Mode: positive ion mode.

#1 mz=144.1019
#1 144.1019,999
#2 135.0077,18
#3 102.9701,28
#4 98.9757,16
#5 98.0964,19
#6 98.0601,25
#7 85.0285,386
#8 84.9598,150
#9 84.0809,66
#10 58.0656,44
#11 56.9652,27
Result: Composition C7H14NO2+; not identified further. RT = 20 s.
Peak assignments: 144.1019 = C7H14NO2+ (precursor); 98.0964 = C6H12N+ (CH2O2 lost); 98.0601 = C5H8NO+ (C2H6O lost); 85.0285 = C4H5O2+ (C3H9N lost); 84.0809 = C5H10N+ (C2H4O2 lost); 58.0656 = C3H8N+ (C4H6O2 lost)

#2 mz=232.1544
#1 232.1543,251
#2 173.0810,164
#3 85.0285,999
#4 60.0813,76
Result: Composition C11H22NO4+; not identified further. RT = 36 s.
Peak assignments: 232.1543 = C11H22NO4+ (precursor); 173.0810 = C8H13O4+ (C3H9N lost); 85.0285 = C4H5O2+ (C7H17NO2 lost); 60.0813 = C3H10N+ (C8H12O4 lost)

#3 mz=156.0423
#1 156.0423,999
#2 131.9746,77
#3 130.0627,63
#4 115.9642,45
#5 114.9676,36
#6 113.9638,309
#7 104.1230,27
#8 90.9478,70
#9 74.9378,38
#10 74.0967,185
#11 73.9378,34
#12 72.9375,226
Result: Unknown. RT = 121 s

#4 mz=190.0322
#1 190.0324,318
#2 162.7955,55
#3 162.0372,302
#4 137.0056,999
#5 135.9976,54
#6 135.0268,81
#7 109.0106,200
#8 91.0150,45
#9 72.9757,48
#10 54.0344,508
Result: Composition C10H8NOS+; not identified further. RT = 122 s.
Peak assignments: 190.0324 = C10H8NOS+ (precursor); 162.0372 = C9H8NS+ (CO lost); 137.0056 = C7H5OS+ (C3H3N lost); 135.0268 = C8H7S+ (C2HNO lost); 109.0106 = C6H5S+ (C4H3NO lost); 54.0344 = C3H4N+ (C7H4OS lost)
Ranked candidates: 2-(2-cyanoethylsulfanyl)benzoic acid, N#CCCSc1ccccc1C(=O)O as [M+H-H2O]+, p=30%; 4-oxo-2,3-dihydrothiochromene-3-carbonitrile, N#CC1CSc2ccccc2C1=O as [M+H]+, p=4%; none of these, p=66%

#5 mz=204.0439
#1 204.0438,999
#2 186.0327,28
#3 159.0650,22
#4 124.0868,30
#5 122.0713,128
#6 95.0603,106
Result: Composition C6H10N3O3S+; not identified further. RT = 141 s.
Peak assignments: 204.0438 = C6H10N3O3S+ (precursor); 186.0327 = C6H8N3O2S+ (H2O lost); 124.0868 = C6H10N3+ (SO3 lost); 122.0713 = C6H8N3+ (H2O3S lost); 95.0603 = C5H7N2+ (CH3NO3S lost)

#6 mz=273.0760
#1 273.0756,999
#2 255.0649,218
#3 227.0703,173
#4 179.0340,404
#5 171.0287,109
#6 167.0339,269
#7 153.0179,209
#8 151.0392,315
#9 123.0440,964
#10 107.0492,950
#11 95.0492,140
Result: Composition C15H13O5+; not identified further. Class: Isoflavonoids. RT = 184 s.
Peak assignments: 273.0756 = C15H13O5+ (precursor); 255.0649 = C15H11O4+ (H2O lost); 227.0703 = C14H11O3+ (CH2O2 lost); 179.0340 = C9H7O4+ (C6H6O lost); 171.0287 = C7H7O5+ (C8H6 lost); 167.0339 = C8H7O4+ (C7H6O lost); 153.0179 = C7H5O4+ (C8H8O lost); 151.0392 = C8H7O3+ (C7H6O2 lost); 123.0440 = C7H7O2+ (C8H6O3 lost); 107.0492 = C7H7O+ (C8H6O4 lost); 95.0492 = C6H7O+ (C9H6O4 lost)

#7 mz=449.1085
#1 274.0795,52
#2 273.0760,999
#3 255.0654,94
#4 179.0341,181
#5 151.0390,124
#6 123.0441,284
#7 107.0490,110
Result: Composition C21H21O11+; not identified further. RT = 184 s.
Peak assignments: 273.0760 = C15H13O5+ (C6H8O6 lost); 255.0654 = C15H11O4+ (C6H10O7 lost); 179.0341 = C9H7O4+; 151.0390 = C8H7O3+; 123.0441 = C7H7O2+; 107.0490 = C7H7O+

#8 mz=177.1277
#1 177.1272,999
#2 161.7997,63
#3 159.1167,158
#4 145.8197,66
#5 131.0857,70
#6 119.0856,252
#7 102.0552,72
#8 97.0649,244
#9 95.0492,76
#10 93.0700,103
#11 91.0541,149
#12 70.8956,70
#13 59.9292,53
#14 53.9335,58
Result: Composition C12H17O+; not identified further. RT = 247 s.
Peak assignments: 177.1272 = C12H17O+ (precursor); 159.1167 = C12H15+ (H2O lost); 131.0857 = C10H11+ (C2H6O lost); 119.0856 = C9H11+ (C3H6O lost); 97.0649 = C6H9O+ (C6H8 lost); 95.0492 = C6H7O+ (C6H10 lost); 93.0700 = C7H9+ (C5H8O lost); 91.0541 = C7H7+ (C5H10O lost)

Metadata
Organism or sample type: Mus musculus
Instrument: Q Exactive
Study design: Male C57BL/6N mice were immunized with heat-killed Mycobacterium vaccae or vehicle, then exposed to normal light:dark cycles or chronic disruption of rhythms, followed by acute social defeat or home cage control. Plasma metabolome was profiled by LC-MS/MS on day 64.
Strain: C57BL/6N
Treatment: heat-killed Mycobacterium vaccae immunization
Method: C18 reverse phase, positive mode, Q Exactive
Material: blood plasma
Time: day 64
Setting: chronic disruption of rhythms
Social defeat: yes
Latitude and longitude as deposited: 40.10 N, 107.25 W
Dataset: ONR Primary - plasma
